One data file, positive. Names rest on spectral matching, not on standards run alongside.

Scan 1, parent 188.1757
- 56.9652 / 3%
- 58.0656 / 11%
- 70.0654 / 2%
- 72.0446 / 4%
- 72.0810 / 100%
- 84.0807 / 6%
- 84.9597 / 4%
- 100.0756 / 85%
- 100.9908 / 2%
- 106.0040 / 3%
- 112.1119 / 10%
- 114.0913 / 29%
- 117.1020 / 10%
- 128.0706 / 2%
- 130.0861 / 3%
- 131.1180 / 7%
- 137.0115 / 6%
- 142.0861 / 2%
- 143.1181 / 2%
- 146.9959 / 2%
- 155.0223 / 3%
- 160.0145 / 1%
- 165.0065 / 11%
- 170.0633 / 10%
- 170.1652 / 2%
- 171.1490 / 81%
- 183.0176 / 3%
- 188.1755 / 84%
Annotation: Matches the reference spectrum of N1-Acetylspermidine. Formula C9H21N3O, ion [M+H]+, structure CC(=O)NCCCNCCCCN. Belongs to Organic acids and derivatives / Carboximidic acids and derivatives. Retention time: 18 s.
Fragment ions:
58.0656 C3H8N+
70.0654 C4H8N+
72.0446 C3H6NO+
72.0810 C4H10N+
84.0807 C5H10N+
100.0756 C5H10NO+ (C4H12N2 lost)
112.1119 C7H14N+ (C2H8N2O lost)
114.0913 C6H12NO+ (C3H10N2 lost)
117.1020 C5H13N2O+ (C4H9N lost)
131.1180 C6H15N2O+ (C3H7N lost)
143.1181 C7H15N2O+ (C2H7N lost)
170.1652 C9H20N3+ (H2O lost)
171.1490 C9H19N2O+ (NH3 lost)
188.1755 C9H22N3O+ precursor

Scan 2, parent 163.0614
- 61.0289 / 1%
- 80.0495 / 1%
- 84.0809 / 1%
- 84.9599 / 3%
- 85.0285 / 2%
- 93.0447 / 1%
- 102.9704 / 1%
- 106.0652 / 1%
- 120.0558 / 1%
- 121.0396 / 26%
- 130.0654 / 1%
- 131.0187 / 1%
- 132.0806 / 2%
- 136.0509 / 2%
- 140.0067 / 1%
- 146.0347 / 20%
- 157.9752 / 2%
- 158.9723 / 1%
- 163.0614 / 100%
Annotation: Likely formula C7H6N4O ([M+H]+, ion C7H7N4O+). Confidence 0.97. Retention time: 23 s.
Fragment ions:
93.0447 C5H5N2+ (C2H2N2O lost)
121.0396 C6H5N2O+ (CH2N2 lost)
136.0509 C6H6N3O+ (HCN lost)
146.0347 C7H4N3O+ (NH3 lost)
163.0614 C7H7N4O+ precursor
Ranked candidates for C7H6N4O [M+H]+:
2-amino-4aH-pyrido[2,3-d]pyrimidin-4-one, NC1=NC(=O)C2C=CC=NC2=N1 (15%)
2-amino-5-methylpyrrolo[2,3-d]pyrimidin-4-one, CC1=C2C(=O)N=C(N)N=C2N=C1 (8%)
2-amino-4aH-pyrido[3,4-d]pyrimidin-4-one, NC1=NC(=O)C2C=CN=CC2=N1 (6%)
2-amino-3H-pyrido[4,3-d]pyrimidin-4-one, Nc1nc2ccncc2c(=O)[nH]1 (4%)
something else (67%)

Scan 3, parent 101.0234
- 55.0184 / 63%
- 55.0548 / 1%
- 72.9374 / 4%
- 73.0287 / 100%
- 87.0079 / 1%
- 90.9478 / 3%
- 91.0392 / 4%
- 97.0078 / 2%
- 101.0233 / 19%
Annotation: The ion is C4H5O3+. Confidence 1.00. Retention time: 87 s.
Fragment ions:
55.0184 C3H3O+ (CH2O2 lost)
73.0287 C3H5O2+ (CO lost)
101.0233 C4H5O3+ precursor

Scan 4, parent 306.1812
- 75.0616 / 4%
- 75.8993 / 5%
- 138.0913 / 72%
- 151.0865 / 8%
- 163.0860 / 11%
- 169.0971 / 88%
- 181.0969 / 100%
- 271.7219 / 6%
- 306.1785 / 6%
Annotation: Formula only (level 4): C16H23N3O3, [M+H]+. Retention time: 149 s.
Fragment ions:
138.0913 C8H12NO+
151.0865 C8H11N2O+
163.0860 C9H11N2O+
169.0971 C8H13N2O2+
181.0969 C9H13N2O2+
306.1785 C16H24N3O3+ precursor

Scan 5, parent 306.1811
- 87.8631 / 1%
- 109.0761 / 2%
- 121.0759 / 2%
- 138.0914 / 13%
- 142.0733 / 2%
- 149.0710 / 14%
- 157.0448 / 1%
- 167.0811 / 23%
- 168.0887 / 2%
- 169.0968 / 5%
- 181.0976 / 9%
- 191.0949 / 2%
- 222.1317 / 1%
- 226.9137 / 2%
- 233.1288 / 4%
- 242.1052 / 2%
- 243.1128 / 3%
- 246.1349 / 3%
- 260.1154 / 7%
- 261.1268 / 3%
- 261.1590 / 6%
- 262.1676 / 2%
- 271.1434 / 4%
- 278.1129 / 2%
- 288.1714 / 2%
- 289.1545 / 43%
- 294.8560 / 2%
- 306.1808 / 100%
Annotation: Ion formula probably C16H24N3O3+. Confidence 0.86. Retention time: 174 s.
Fragment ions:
109.0761 C6H9N2+
121.0759 C7H9N2+
138.0914 C8H12NO+
149.0710 C8H9N2O+
167.0811 C8H11N2O2+
169.0968 C8H13N2O2+
181.0976 C9H13N2O2+
233.1288 C13H17N2O2+ (C3H7NO lost)
243.1128 C14H15N2O2+ (C2H9NO lost)
260.1154 C14H16N2O3+•
261.1590 C15H21N2O2+ (CH3NO lost)
271.1434 C16H19N2O2+ (H2O + NH3 lost)
288.1714 C16H22N3O2+ (H2O lost)
289.1545 C16H21N2O3+ (NH3 lost)
306.1808 C16H24N3O3+ precursor

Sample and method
Source given for the study: environmental samples
MS platform: Q Exactive
Study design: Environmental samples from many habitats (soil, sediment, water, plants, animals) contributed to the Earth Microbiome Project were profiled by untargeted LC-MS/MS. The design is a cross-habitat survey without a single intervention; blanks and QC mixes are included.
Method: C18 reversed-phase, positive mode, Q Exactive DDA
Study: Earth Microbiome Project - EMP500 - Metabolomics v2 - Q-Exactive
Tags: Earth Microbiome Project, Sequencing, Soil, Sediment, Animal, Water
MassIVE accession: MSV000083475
